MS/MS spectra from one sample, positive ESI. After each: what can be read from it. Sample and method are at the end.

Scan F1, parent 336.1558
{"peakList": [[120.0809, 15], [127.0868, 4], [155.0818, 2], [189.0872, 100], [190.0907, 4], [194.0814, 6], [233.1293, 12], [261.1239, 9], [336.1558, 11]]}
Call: Ion C16H22N3O5+, likely [M+H]+ of C16H21N3O5; structure open. (p = 0.99). Retention time: 44 s.
Candidates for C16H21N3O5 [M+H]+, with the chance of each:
  0.11 NC(Cc1ccccc1)C(=O)N1CC(O)CC1C(=O)NCC(=O)O (in silico)
  0.89 not listed
Fragment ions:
  336.1558: precursor
  261.1239: C14H17N2O3+ loss of C2H5NO2
  233.1293: C13H17N2O2+ loss of C3H5NO3
  194.0814: C10H12NO3+ loss of C6H10N2O2
  189.0872: C7H13N2O4+ loss of C9H9NO
  120.0809: C8H10N+

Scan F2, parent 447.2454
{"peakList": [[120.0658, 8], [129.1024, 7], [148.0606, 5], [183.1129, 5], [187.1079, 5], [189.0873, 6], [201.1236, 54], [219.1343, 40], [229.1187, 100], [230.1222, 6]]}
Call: Ion C19H35N4O8+, likely [M+H]+ of C19H34N4O8; structure open. (p = 0.98). Retention time: 46 s.
Fragment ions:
  229.1187: C10H17N2O4+
  219.1343: C9H19N2O4+
  189.0873: C7H13N2O4+
  187.1079: C8H15N2O3+
  183.1129: C9H15N2O2+
  148.0606: C5H10NO4+
  129.1024: C6H13N2O+
  120.0658: C4H10NO3+

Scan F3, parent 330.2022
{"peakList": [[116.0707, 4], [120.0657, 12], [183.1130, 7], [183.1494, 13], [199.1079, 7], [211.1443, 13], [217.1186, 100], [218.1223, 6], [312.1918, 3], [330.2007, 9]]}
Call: Ion C15H28N3O5+, likely [M+H]+ of C15H27N3O5; structure open. (p = 0.96). Retention time: 48 s.
Candidates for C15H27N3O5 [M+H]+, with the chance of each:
  0.30 Ile-Pro-Thr, CCC(C)C(N)C(=O)N1CCCC1C(=O)NC(C(=O)O)C(C)O
  0.17 Leu-Pro-Thr, CC(C)CC(N)C(=O)N1CCCC1C(=O)NC(C(=O)O)C(C)O
  0.53 not listed
Fragment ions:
  330.2007: precursor
  217.1186: C9H17N2O4+ loss of C6H11NO
  211.1443: C11H19N2O2+ loss of C4H9NO3
  199.1079: C9H15N2O3+ loss of C6H13NO2
  183.1494: C10H19N2O+ loss of C5H9NO4
  183.1130: C9H15N2O2+ loss of C6H13NO3
  120.0657: C4H10NO3+

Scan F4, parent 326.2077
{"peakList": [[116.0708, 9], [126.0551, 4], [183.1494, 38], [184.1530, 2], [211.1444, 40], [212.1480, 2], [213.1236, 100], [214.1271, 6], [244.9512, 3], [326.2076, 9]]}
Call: Ion C16H28N3O4+, likely [M+H]+ of C16H27N3O4; structure open. Likely class: Polypeptides. (p = 1.00). Retention time: 48 s.
Candidates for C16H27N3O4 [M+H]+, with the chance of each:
  0.47 Ile-Pro-Pro, CCC(C)C(N)C(=O)N1CCCC1C(=O)N1CCCC1C(=O)O
  0.32 Leu-Pro-Pro, CC(C)CC(N)C(=O)N1CCCC1C(=O)N1CCCC1C(=O)O
  0.21 not listed
Fragment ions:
  326.2076: precursor
  213.1236: C10H17N2O3+ loss of C6H11NO
  211.1444: C11H19N2O2+ loss of C5H9NO2
  183.1494: C10H19N2O+ loss of C6H9NO3
  116.0708: C5H10NO2+

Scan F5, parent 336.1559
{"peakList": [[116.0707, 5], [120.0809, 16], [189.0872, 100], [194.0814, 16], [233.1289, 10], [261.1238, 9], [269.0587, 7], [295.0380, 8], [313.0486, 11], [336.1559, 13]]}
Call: Ion C16H22N3O5+, likely [M+H]+ of C16H21N3O5; structure open. (p = 0.95). Retention time: 49 s.
Candidates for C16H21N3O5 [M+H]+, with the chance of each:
  0.14 NC(Cc1ccccc1)C(=O)NCC(=O)N1CC(O)CC1C(=O)O (in silico)
  0.06 NC(Cc1ccccc1)C(=O)N1CC(O)CC1C(=O)NCC(=O)O (in silico)
  0.80 not listed
Fragment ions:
  336.1559: precursor
  261.1238: C14H17N2O3+ loss of C2H5NO2
  233.1289: C13H17N2O2+ loss of C3H5NO3
  194.0814: C10H12NO3+ loss of C6H10N2O2
  189.0872: C7H13N2O4+ loss of C9H9NO
  120.0809: C8H10N+
  116.0707: C5H10NO2+

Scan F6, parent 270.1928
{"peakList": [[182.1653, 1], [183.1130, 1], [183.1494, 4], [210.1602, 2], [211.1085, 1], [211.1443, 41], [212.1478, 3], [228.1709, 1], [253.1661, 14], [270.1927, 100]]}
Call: Ion C12H24N5O2+, likely [M+H]+ of C12H23N5O2; structure open. (p = 0.99). Retention time: 51 s.
Candidates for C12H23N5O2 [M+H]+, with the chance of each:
  0.42 cyclo(L-Leu-Arg), CC(C)CC1NC(=O)C(CCCNC(=N)N)NC1=O
  0.04 CCC(C)C1NC(=O)C(CCCNC(=N)N)NC1=O (in silico)
  0.54 not listed
Fragment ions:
  270.1927: precursor
  253.1661: C12H21N4O2+ loss of NH3
  211.1443: C11H19N2O2+ loss of CH5N3
  210.1602: C11H20N3O+ loss of CH4N2O
  183.1494: C10H19N2O+ loss of C2H5N3O

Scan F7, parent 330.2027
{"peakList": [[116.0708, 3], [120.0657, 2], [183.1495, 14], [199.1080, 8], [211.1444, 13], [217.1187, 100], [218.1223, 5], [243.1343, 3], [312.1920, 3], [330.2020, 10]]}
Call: Ion C15H28N3O5+, likely [M+H]+ of C15H27N3O5; structure open. (p = 0.98). Retention time: 53 s.
Candidates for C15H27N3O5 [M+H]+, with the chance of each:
  0.30 Ile-Pro-Thr, CCC(C)C(N)C(=O)N1CCCC1C(=O)NC(C(=O)O)C(C)O
  0.17 Leu-Pro-Thr, CC(C)CC(N)C(=O)N1CCCC1C(=O)NC(C(=O)O)C(C)O
  0.53 not listed
Fragment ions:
  330.2020: precursor
  217.1187: C9H17N2O4+ loss of C6H11NO
  211.1444: C11H19N2O2+ loss of C4H9NO3
  199.1080: C9H15N2O3+ loss of C6H13NO2
  183.1495: C10H19N2O+ loss of C5H9NO4

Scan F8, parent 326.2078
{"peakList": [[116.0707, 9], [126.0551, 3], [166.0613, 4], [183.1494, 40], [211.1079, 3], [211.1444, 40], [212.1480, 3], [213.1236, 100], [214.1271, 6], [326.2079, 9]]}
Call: Ion C16H28N3O4+, likely [M+H]+ of C16H27N3O4; structure open. (p = 1.00). Retention time: 53 s.
Candidates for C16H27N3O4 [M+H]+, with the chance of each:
  0.47 Ile-Pro-Pro, CCC(C)C(N)C(=O)N1CCCC1C(=O)N1CCCC1C(=O)O
  0.32 Leu-Pro-Pro, CC(C)CC(N)C(=O)N1CCCC1C(=O)N1CCCC1C(=O)O
  0.21 not listed
Fragment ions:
  326.2079: precursor
  213.1236: C10H17N2O3+ loss of C6H11NO
  211.1444: C11H19N2O2+ loss of C5H9NO2
  183.1494: C10H19N2O+ loss of C6H9NO3
  166.0613: C7H8N3O2+ loss of C9H20O2
  116.0707: C5H10NO2+

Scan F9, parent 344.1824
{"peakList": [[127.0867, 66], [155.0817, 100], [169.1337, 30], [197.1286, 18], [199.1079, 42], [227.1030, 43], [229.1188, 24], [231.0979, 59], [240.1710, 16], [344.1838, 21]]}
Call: Ion C15H26N3O6+, likely [M+H]+ of C15H25N3O6; structure open. (p = 0.97). Retention time: 56 s.
Fragment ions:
  344.1838: precursor
  240.1710: C12H22N3O2+ loss of C3H4O4
  231.0979: C9H15N2O5+ loss of C6H11NO
  229.1188: C10H17N2O4+ loss of C5H9NO2
  227.1030: C10H15N2O4+ loss of C5H11NO2
  199.1079: C9H15N2O3+ loss of C6H11NO3
  197.1286: C10H17N2O2+ loss of C5H9NO4
  169.1337: C9H17N2O+ loss of C6H9NO5
  155.0817: C7H11N2O2+ loss of C8H15NO4
  127.0867: C6H11N2O+

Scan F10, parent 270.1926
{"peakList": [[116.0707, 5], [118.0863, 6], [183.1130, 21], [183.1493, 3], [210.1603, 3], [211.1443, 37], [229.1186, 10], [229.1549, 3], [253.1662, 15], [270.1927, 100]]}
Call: Ion C12H24N5O2+, likely [M+H]+ of C12H23N5O2; structure open. (p = 0.95). Retention time: 56 s.
Candidates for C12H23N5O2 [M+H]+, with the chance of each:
  0.50 cyclo(L-Leu-Arg), CC(C)CC1NC(=O)C(CCCNC(=N)N)NC1=O
  0.06 CCC(C)C1NC(=O)C(CCCNC(=N)N)NC1=O (in silico)
  0.44 not listed
Fragment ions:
  270.1927: precursor
  253.1662: C12H21N4O2+ loss of NH3
  211.1443: C11H19N2O2+ loss of CH5N3
  210.1603: C11H20N3O+ loss of CH4N2O
  183.1493: C10H19N2O+ loss of C2H5N3O
  183.1130: C9H15N2O2+ loss of C3H9N3
  118.0863: C5H12NO2+ loss of C7H12N4
  116.0707: C5H10NO2+ loss of C7H14N4

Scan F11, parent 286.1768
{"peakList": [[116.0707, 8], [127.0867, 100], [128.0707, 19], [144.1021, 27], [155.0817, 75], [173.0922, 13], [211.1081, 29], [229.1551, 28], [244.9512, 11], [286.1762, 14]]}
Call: Ion C13H24N3O4+, likely [M+H]+ of C13H23N3O4; structure open. (p = 0.98). Retention time: 58 s.
Fragment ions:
  286.1762: precursor
  229.1551: C11H21N2O3+ loss of C2H3NO
  211.1081: C10H15N2O3+ loss of C3H9NO
  173.0922: C7H13N2O3+ loss of C6H11NO
  155.0817: C7H11N2O2+ loss of C6H13NO2
  144.1021: C7H14NO2+ loss of C6H10N2O2
  128.0707: C6H10NO2+ loss of C7H14N2O2
  127.0867: C6H11N2O+ loss of C7H13NO3
  116.0707: C5H10NO2+ loss of C8H14N2O2

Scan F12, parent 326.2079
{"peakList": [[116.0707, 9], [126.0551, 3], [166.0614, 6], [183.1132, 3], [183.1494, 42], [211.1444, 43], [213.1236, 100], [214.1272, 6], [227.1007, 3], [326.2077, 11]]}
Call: Ion C16H28N3O4+, likely [M+H]+ of C16H27N3O4; structure open. (p = 1.00). Retention time: 59 s.
Candidates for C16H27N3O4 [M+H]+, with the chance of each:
  0.47 Ile-Pro-Pro, CCC(C)C(N)C(=O)N1CCCC1C(=O)N1CCCC1C(=O)O
  0.32 Leu-Pro-Pro, CC(C)CC(N)C(=O)N1CCCC1C(=O)N1CCCC1C(=O)O
  0.21 not listed
Fragment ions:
  326.2077: precursor
  213.1236: C10H17N2O3+ loss of C6H11NO
  211.1444: C11H19N2O2+ loss of C5H9NO2
  183.1494: C10H19N2O+ loss of C6H9NO3
  166.0614: C7H8N3O2+ loss of C9H20O2
  116.0707: C5H10NO2+

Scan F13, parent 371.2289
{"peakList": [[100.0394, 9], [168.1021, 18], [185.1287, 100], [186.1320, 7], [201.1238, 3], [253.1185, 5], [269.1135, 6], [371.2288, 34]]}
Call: Ion formula C17H31N4O5+; adduct and structure open. This ion alone may not settle the call. (p = 0.93). Retention time: 59 s.
Fragment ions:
  371.2288: precursor
  269.1135: C12H17N2O5+ loss of C5H14N2
  253.1185: C12H17N2O4+ loss of C5H14N2O
  185.1287: C9H17N2O2+ loss of C8H14N2O3
  168.1021: C9H14NO2+
  100.0394: C4H6NO2+

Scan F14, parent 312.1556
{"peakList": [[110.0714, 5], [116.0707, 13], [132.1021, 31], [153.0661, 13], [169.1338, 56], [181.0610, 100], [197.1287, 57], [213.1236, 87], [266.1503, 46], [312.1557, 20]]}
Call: Ion formula C14H22N3O5+; adduct and structure open. (p = 0.96). Retention time: 59 s.
Fragment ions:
  312.1557: precursor
  266.1503: C13H20N3O3+ loss of CH2O2
  213.1236: C10H17N2O3+ loss of C4H5NO2
  197.1287: C10H17N2O2+ loss of C4H5NO3
  181.0610: C8H9N2O3+ loss of C6H13NO2
  169.1338: C9H17N2O+ loss of C5H5NO4
  153.0661: C7H9N2O2+ loss of C7H13NO3
  132.1021: C6H14NO2+ loss of C8H8N2O3
  116.0707: C5H10NO2+ loss of C9H12N2O3
  110.0714: C5H8N3+

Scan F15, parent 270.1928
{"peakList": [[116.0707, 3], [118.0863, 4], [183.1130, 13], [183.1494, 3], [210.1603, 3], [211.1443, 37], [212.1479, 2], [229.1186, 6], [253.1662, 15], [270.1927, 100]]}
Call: Ion C12H24N5O2+, likely [M+H]+ of C12H23N5O2; structure open. Likely class: Carboxylic acids and derivatives. (p = 0.94). Retention time: 62 s.
Candidates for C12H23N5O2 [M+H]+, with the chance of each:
  0.50 cyclo(L-Leu-Arg), CC(C)CC1NC(=O)C(CCCNC(=N)N)NC1=O
  0.06 CCC(C)C1NC(=O)C(CCCNC(=N)N)NC1=O (in silico)
  0.44 not listed
Fragment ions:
  270.1927: precursor
  253.1662: C12H21N4O2+ loss of NH3
  211.1443: C11H19N2O2+ loss of CH5N3
  210.1603: C11H20N3O+ loss of CH4N2O
  183.1494: C10H19N2O+ loss of C2H5N3O
  183.1130: C9H15N2O2+ loss of C3H9N3
  118.0863: C5H12NO2+ loss of C7H12N4
  116.0707: C5H10NO2+ loss of C7H14N4

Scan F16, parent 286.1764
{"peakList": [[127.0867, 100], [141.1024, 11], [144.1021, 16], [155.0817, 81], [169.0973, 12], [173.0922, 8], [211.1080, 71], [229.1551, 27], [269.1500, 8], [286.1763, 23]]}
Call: Ion C13H24N3O4+, likely [M+H]+ of C13H23N3O4; structure open. (p = 0.99). Retention time: 63 s.
Fragment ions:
  286.1763: precursor
  269.1500: C13H21N2O4+ loss of NH3
  229.1551: C11H21N2O3+ loss of C2H3NO
  211.1080: C10H15N2O3+ loss of C3H9NO
  173.0922: C7H13N2O3+ loss of C6H11NO
  169.0973: C8H13N2O2+ loss of C5H11NO2
  155.0817: C7H11N2O2+ loss of C6H13NO2
  144.1021: C7H14NO2+ loss of C6H10N2O2
  141.1024: C7H13N2O+ loss of C6H11NO3
  127.0867: C6H11N2O+ loss of C7H13NO3

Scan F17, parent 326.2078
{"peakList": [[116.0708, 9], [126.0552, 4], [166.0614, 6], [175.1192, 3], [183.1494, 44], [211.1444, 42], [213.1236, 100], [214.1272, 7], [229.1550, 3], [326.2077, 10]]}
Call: Ion C16H28N3O4+, likely [M+H]+ of C16H27N3O4; structure open. (p = 1.00). Retention time: 64 s.
Candidates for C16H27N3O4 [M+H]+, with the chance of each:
  0.47 Ile-Pro-Pro, CCC(C)C(N)C(=O)N1CCCC1C(=O)N1CCCC1C(=O)O
  0.32 Leu-Pro-Pro, CC(C)CC(N)C(=O)N1CCCC1C(=O)N1CCCC1C(=O)O
  0.21 not listed
Fragment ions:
  326.2077: precursor
  213.1236: C10H17N2O3+ loss of C6H11NO
  211.1444: C11H19N2O2+ loss of C5H9NO2
  183.1494: C10H19N2O+ loss of C6H9NO3
  166.0614: C7H8N3O2+ loss of C9H20O2
  116.0708: C5H10NO2+

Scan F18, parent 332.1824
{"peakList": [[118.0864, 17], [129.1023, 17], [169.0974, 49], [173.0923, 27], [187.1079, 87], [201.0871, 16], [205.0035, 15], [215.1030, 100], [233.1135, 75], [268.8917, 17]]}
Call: Ion C14H26N3O6+, likely [M+H]+ of C14H25N3O6; structure open. (p = 0.99). Retention time: 69 s.
Fragment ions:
  233.1135: C9H17N2O5+ loss of C5H9NO
  215.1030: C9H15N2O4+ loss of C5H11NO2
  201.0871: C8H13N2O4+ loss of C6H13NO2
  187.1079: C8H15N2O3+ loss of C6H11NO3
  173.0923: C7H13N2O3+ loss of C7H13NO3
  169.0974: C8H13N2O2+ loss of C6H13NO4
  129.1023: C6H13N2O+
  118.0864: C5H12NO2+

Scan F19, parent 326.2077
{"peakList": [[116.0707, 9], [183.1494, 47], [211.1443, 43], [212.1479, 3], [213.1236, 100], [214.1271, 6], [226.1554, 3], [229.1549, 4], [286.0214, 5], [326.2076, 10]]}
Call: Ion C16H28N3O4+, likely [M+H]+ of C16H27N3O4; structure open. (p = 1.00). Retention time: 70 s.
Candidates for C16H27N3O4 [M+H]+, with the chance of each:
  0.47 Ile-Pro-Pro, CCC(C)C(N)C(=O)N1CCCC1C(=O)N1CCCC1C(=O)O
  0.32 Leu-Pro-Pro, CC(C)CC(N)C(=O)N1CCCC1C(=O)N1CCCC1C(=O)O
  0.21 not listed
Fragment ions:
  326.2076: precursor
  229.1549: C11H21N2O3+ loss of C5H7NO
  213.1236: C10H17N2O3+ loss of C6H11NO
  211.1443: C11H19N2O2+ loss of C5H9NO2
  183.1494: C10H19N2O+ loss of C6H9NO3
  116.0707: C5H10NO2+

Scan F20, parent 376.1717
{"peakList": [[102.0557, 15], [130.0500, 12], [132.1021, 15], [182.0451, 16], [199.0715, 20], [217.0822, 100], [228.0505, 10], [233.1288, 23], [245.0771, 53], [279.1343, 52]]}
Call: Ion C15H26N3O8+, likely [M+H]+ of C15H25N3O8; structure open. (p = 0.95). Retention time: 71 s.
Fragment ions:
  279.1343: C14H19N2O4+ loss of CH7NO4
  245.0771: C9H13N2O6+ loss of C6H13NO2
  233.1288: C13H17N2O2+ loss of C2H9NO6
  228.0505: C9H10NO6+ loss of C6H16N2O2
  217.0822: C8H13N2O5+ loss of C7H13NO3
  199.0715: C8H11N2O4+ loss of C7H15NO4
  182.0451: C8H8NO4+ loss of C7H18N2O4
  132.1021: C6H14NO2+
  130.0500: C5H8NO3+
  102.0557: C4H8NO2+

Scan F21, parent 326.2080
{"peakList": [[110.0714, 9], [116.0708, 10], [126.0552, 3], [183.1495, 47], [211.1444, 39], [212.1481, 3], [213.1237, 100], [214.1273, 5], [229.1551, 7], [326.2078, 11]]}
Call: Ion C16H28N3O4+, likely [M+H]+ of C16H27N3O4; structure open. (p = 0.99). Retention time: 75 s.
Candidates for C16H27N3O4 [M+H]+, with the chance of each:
  0.47 Ile-Pro-Pro, CCC(C)C(N)C(=O)N1CCCC1C(=O)N1CCCC1C(=O)O
  0.32 Leu-Pro-Pro, CC(C)CC(N)C(=O)N1CCCC1C(=O)N1CCCC1C(=O)O
  0.21 not listed
Fragment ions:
  326.2078: precursor
  229.1551: C11H21N2O3+ loss of C5H7NO
  213.1237: C10H17N2O3+ loss of C6H11NO
  211.1444: C11H19N2O2+ loss of C5H9NO2
  183.1495: C10H19N2O+ loss of C6H9NO3
  116.0708: C5H10NO2+
  110.0714: C5H8N3+

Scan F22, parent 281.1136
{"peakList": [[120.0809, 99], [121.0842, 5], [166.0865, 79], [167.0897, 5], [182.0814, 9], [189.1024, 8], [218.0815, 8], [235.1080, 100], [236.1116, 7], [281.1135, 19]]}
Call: Level 3: C13H16N2O5 | [M+H]+ | Asp-Phe or isomer | NC(CC(=O)O)C(O)=NC(Cc1ccccc1)C(=O)O. Retention time: 75 s.
Fragment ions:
  281.1135: precursor
  235.1080: C12H15N2O3+ loss of CH2O2
  166.0865: C9H12NO2+ loss of C4H5NO3
  120.0809: C8H10N+ loss of C5H7NO5

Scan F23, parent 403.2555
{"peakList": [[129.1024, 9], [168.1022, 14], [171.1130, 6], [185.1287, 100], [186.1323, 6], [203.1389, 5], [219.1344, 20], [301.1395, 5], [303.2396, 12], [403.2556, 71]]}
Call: Ion C18H35N4O6+, likely [M+H]+ of C18H34N4O6; structure open. (p = 0.87). Retention time: 76 s.
Candidates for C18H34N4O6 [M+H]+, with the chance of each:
  0.13 NCCCCCNC(=O)CCC(=O)N(O)CCCCCNC(=O)CCC(=O)O (in silico)
  0.06 NCCCCCN(O)C(=O)CCC(=O)NCCCCCN(O)C(=O)CCC=O
  0.81 not listed
Fragment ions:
  403.2556: precursor
  303.2396: C14H31N4O3+ loss of C4H4O3
  301.1395: C13H21N2O6+ loss of C5H14N2
  219.1344: C9H19N2O4+ loss of C9H16N2O2
  203.1389: C9H19N2O3+
  185.1287: C9H17N2O2+
  171.1130: C8H15N2O2+
  168.1022: C9H14NO2+
  129.1024: C6H13N2O+

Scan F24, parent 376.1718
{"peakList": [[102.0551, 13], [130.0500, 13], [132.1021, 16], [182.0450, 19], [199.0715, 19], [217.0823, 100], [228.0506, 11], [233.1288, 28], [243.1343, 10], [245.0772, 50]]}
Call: Ion C15H26N3O8+, likely [M+H]+ of C15H25N3O8; structure open. (p = 0.99). Retention time: 76 s.
Fragment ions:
  245.0772: C9H13N2O6+ loss of C6H13NO2
  243.1343: C11H19N2O4+ loss of C4H7NO4
  233.1288: C13H17N2O2+ loss of C2H9NO6
  228.0506: C9H10NO6+ loss of C6H16N2O2
  217.0823: C8H13N2O5+ loss of C7H13NO3
  199.0715: C8H11N2O4+ loss of C7H15NO4
  182.0450: C8H8NO4+ loss of C7H18N2O4
  132.1021: C6H14NO2+
  130.0500: C5H8NO3+
  102.0551: C4H8NO2+

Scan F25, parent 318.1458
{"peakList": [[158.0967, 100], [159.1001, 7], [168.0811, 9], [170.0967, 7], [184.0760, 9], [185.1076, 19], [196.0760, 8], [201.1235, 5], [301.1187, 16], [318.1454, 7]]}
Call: Ion C16H20N3O4+, likely [M+H]+ of C16H19N3O4; structure open. (p = 0.99). Retention time: 81 s.
Candidates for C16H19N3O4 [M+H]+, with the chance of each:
  0.14 CC1NC(C(=O)NC(CO)C(=O)O)Cc2c1[nH]c1ccccc21 (in silico)
  0.86 not listed
Fragment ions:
  318.1454: precursor
  301.1187: C16H17N2O4+ loss of NH3
  196.0760: C13H10NO+ loss of C3H10N2O3
  185.1076: C12H13N2+ loss of C4H7NO4
  184.0760: C12H10NO+ loss of C4H10N2O3
  170.0967: C12H12N+ loss of C4H8N2O4
  168.0811: C12H10N+ loss of C4H10N2O4
  158.0967: C11H12N+ loss of C5H8N2O4

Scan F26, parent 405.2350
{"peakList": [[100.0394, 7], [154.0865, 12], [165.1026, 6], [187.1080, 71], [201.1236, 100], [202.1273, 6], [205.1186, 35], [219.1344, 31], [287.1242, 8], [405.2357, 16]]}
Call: Ion C17H33N4O7+, likely [M+H]+ of C17H32N4O7; structure open. Likely class: Fatty Acyls. (p = 0.99). Retention time: 84 s.
Candidates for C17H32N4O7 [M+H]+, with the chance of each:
  0.06 NCCCCCN(O)C(=O)CCC(=O)NCCCCN(O)C(=O)CCC(=O)O (in silico)
  0.04 NCCCCN(O)C(=O)CCC(=O)NCCCCCN(O)C(=O)CCC(=O)O (in silico)
  0.90 not listed
Fragment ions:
  405.2357: precursor
  287.1242: C12H19N2O6+ loss of C5H14N2O
  219.1344: C9H19N2O4+ loss of C8H14N2O3
  205.1186: C8H17N2O4+
  187.1080: C8H15N2O3+
  165.1026: C9H13N2O+
  154.0865: C8H12NO2+
  100.0394: C4H6NO2+

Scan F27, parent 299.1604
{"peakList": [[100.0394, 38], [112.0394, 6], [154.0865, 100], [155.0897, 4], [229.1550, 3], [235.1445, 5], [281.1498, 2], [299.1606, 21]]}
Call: Ion C14H23N2O5+, likely [M+H]+ of C14H22N2O5; structure open. (p = 0.74). Retention time: 85 s.
Fragment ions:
  299.1606: precursor
  235.1445: C13H19N2O2+ loss of CH2O2 + H2O
  154.0865: C8H12NO2+ loss of C6H11NO3
  112.0394: C5H6NO2+ loss of C9H17NO3
  100.0394: C4H6NO2+ loss of C10H17NO3

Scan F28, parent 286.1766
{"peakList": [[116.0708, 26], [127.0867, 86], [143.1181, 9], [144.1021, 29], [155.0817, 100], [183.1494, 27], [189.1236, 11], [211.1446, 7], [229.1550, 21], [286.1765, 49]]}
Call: Ion C13H24N3O4+, likely [M+H]+ of C13H23N3O4; structure open. Likely class: Polypeptides. (p = 0.96). Retention time: 88 s.
Candidates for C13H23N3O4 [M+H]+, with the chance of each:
  0.20 Gly-Pro-Ile, CCC(C)C(NC(=O)C1CCCN1C(=O)CN)C(=O)O
  0.17 Gly-Pro-Leu, CC(C)CC(NC(=O)C1CCCN1C(=O)CN)C(=O)O
  0.63 not listed
Fragment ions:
  286.1765: precursor
  229.1550: C11H21N2O3+ loss of C2H3NO
  211.1446: C11H19N2O2+ loss of C2H5NO2
  189.1236: C8H17N2O3+ loss of C5H7NO
  183.1494: C10H19N2O+ loss of C3H5NO3
  155.0817: C7H11N2O2+ loss of C6H13NO2
  144.1021: C7H14NO2+ loss of C6H10N2O2
  143.1181: C7H15N2O+ loss of C6H9NO3
  127.0867: C6H11N2O+ loss of C7H13NO3
  116.0708: C5H10NO2+ loss of C8H14N2O2

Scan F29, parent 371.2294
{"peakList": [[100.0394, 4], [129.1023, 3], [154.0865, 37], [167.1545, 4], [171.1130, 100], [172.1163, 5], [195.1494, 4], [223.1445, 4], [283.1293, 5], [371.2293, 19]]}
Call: Ion C17H31N4O5+, likely [M+H]+ of C17H30N4O5; structure open. Likely class: Macrolactams. (p = 0.96). Retention time: 89 s.
Candidates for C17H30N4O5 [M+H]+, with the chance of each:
  0.16 O=C1CCC(=O)NCCCCNC(=O)CCC(=O)N(O)CCCCCN1 (in silico)
  0.84 not listed
Fragment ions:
  371.2293: precursor
  283.1293: C13H19N2O5+ loss of C4H12N2
  171.1130: C8H15N2O2+
  154.0865: C8H12NO2+

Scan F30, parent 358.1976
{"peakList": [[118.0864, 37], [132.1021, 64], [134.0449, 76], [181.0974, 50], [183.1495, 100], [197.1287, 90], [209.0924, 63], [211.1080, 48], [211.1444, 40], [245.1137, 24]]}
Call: Ion C16H28N3O6+, likely [M+H]+ of C16H27N3O6; structure open. (p = 1.00). Retention time: 90 s.
Fragment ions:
  245.1137: C10H17N2O5+ loss of C6H11NO
  211.1444: C11H19N2O2+ loss of C5H9NO4
  211.1080: C10H15N2O3+ loss of C6H13NO3
  209.0924: C10H13N2O3+ loss of C6H15NO3
  197.1287: C10H17N2O2+ loss of C6H11NO4
  183.1495: C10H19N2O+ loss of C6H9NO5
  181.0974: C9H13N2O2+ loss of C7H15NO4
  134.0449: C4H8NO4+
  132.1021: C6H14NO2+
  118.0864: C5H12NO2+

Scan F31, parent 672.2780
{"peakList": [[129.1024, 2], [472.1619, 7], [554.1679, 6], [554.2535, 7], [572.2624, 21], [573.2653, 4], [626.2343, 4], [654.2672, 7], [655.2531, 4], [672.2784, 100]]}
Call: Level 4: C33H40F2N5O6P | [M+H]+. Retention time: 91 s.
Fragment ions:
  672.2784: precursor
  654.2672: C33H39F2N5O5P+ loss of H2O
  626.2343: C31H35F2N5O5P+ loss of C2H6O
  572.2624: C28H39N5O6P+ loss of C5H2F2
  129.1024: C6H13N2O+

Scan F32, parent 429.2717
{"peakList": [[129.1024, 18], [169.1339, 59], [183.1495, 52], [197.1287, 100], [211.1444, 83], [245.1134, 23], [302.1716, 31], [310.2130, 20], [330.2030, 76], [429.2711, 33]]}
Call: Ion formula C20H37N4O6+; adduct and structure open. (p = 0.99). Retention time: 92 s.
Fragment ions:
  429.2711: precursor
  330.2030: C15H28N3O5+ loss of C5H9NO
  310.2130: C16H28N3O3+ loss of C4H9NO3
  302.1716: C13H24N3O5+ loss of C7H13NO
  245.1134: C10H17N2O5+ loss of C10H20N2O
  211.1444: C11H19N2O2+
  197.1287: C10H17N2O2+
  183.1495: C10H19N2O+
  169.1339: C9H17N2O+
  129.1024: C6H13N2O+

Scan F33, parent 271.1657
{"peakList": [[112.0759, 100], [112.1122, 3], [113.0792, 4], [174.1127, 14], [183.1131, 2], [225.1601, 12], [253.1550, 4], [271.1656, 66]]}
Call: Ion C13H23N2O4+, likely [M+H]+ of C13H22N2O4; structure open. (p = 0.98). Retention time: 93 s.
Fragment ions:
  271.1656: precursor
  253.1550: C13H21N2O3+ loss of H2O
  225.1601: C12H21N2O2+ loss of CH2O2
  174.1127: C8H16NO3+ loss of C5H7NO
  112.0759: C6H10NO+ loss of C7H13NO3

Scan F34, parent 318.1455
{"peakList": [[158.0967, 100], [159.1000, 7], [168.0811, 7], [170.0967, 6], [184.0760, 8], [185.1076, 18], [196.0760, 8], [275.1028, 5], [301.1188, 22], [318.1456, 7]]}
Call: Ion C16H20N3O4+, likely [M+H]+ of C16H19N3O4; structure open. (p = 1.00). Retention time: 93 s.
Candidates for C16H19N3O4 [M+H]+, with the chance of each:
  0.14 CC1NC(C(=O)NC(CO)C(=O)O)Cc2c1[nH]c1ccccc21 (in silico)
  0.86 not listed
Fragment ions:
  318.1456: precursor
  301.1188: C16H17N2O4+ loss of NH3
  275.1028: C14H15N2O4+ loss of C2H5N
  196.0760: C13H10NO+ loss of C3H10N2O3
  185.1076: C12H13N2+ loss of C4H7NO4
  184.0760: C12H10NO+ loss of C4H10N2O3
  170.0967: C12H12N+ loss of C4H8N2O4
  168.0811: C12H10N+ loss of C4H10N2O4
  158.0967: C11H12N+ loss of C5H8N2O4

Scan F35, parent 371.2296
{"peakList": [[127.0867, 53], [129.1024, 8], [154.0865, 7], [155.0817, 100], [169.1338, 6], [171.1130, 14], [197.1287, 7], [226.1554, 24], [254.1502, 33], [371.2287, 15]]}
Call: Ion C17H31N4O5+, likely [M+H]+ of C17H30N4O5; structure open. (p = 0.94). Retention time: 94 s.
Fragment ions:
  371.2287: precursor
  254.1502: C12H20N3O3+ loss of C5H11NO2
  226.1554: C11H20N3O2+ loss of C6H11NO3
  197.1287: C10H17N2O2+ loss of C7H14N2O3
  171.1130: C8H15N2O2+
  169.1338: C9H17N2O+
  155.0817: C7H11N2O2+
  154.0865: C8H12NO2+
  129.1024: C6H13N2O+
  127.0867: C6H11N2O+

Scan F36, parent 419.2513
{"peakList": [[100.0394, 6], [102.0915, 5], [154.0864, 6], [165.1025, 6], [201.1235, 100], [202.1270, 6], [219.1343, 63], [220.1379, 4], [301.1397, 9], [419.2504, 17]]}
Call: Ion C18H35N4O7+, likely [M+H]+ of C18H34N4O7; structure open. Likely class: Fatty Acyls. (p = 0.98). Retention time: 94 s.
Candidates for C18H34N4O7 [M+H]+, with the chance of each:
  0.50 bisucaberin B, NCCCCCN(O)C(=O)CCC(=O)NCCCCCN(O)C(=O)CCC(=O)O
  0.50 not listed
Fragment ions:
  419.2504: precursor
  301.1397: C13H21N2O6+ loss of C5H14N2O
  219.1343: C9H19N2O4+
  165.1025: C9H13N2O+
  154.0864: C8H12NO2+
  102.0915: C5H12NO+
  100.0394: C4H6NO2+

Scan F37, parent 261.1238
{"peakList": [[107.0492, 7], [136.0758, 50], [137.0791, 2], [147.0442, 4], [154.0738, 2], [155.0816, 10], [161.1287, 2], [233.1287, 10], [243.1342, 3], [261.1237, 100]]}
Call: Formula C14H16N2O3, ion [M+H]+. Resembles cyclo(tyrosyl-prolyl) (O=C1C(Cc2ccc(O)cc2)N=C(O)C2CCCN12) but not peak for peak; possibly an isomer. Retention time: 94 s.
Fragment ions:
  261.1237: precursor
  233.1287: C13H17N2O2+ loss of CO
  155.0816: C7H11N2O2+ loss of C7H6O
  147.0442: C9H7O2+ loss of C5H10N2O
  136.0758: C8H10NO+ loss of C6H7NO2
  107.0492: C7H7O+ loss of C7H10N2O2

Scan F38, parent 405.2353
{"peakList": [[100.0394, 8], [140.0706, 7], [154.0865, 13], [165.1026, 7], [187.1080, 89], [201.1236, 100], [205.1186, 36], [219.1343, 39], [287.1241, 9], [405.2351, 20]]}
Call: Ion C17H33N4O7+, likely [M+H]+ of C17H32N4O7; structure open. (p = 0.99). Retention time: 95 s.
Candidates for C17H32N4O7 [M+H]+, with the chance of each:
  0.06 NCCCCCN(O)C(=O)CCC(=O)NCCCCN(O)C(=O)CCC(=O)O (in silico)
  0.04 NCCCCN(O)C(=O)CCC(=O)NCCCCCN(O)C(=O)CCC(=O)O (in silico)
  0.90 not listed
Fragment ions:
  405.2351: precursor
  287.1241: C12H19N2O6+ loss of C5H14N2O
  219.1343: C9H19N2O4+ loss of C8H14N2O3
  205.1186: C8H17N2O4+
  187.1080: C8H15N2O3+
  165.1026: C9H13N2O+
  154.0865: C8H12NO2+
  140.0706: C7H10NO2+
  100.0394: C4H6NO2+

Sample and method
Source: Streptomyces sp. CF124
Mass spectrometer: Q Exactive
Medium: R2A
Material: culture supernatant
Extract: methanol-water (1:1)
Method: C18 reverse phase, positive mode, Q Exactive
Strain: Streptomyces sp. CF124
Title: Populus trees 153 microbial isolates
Accession: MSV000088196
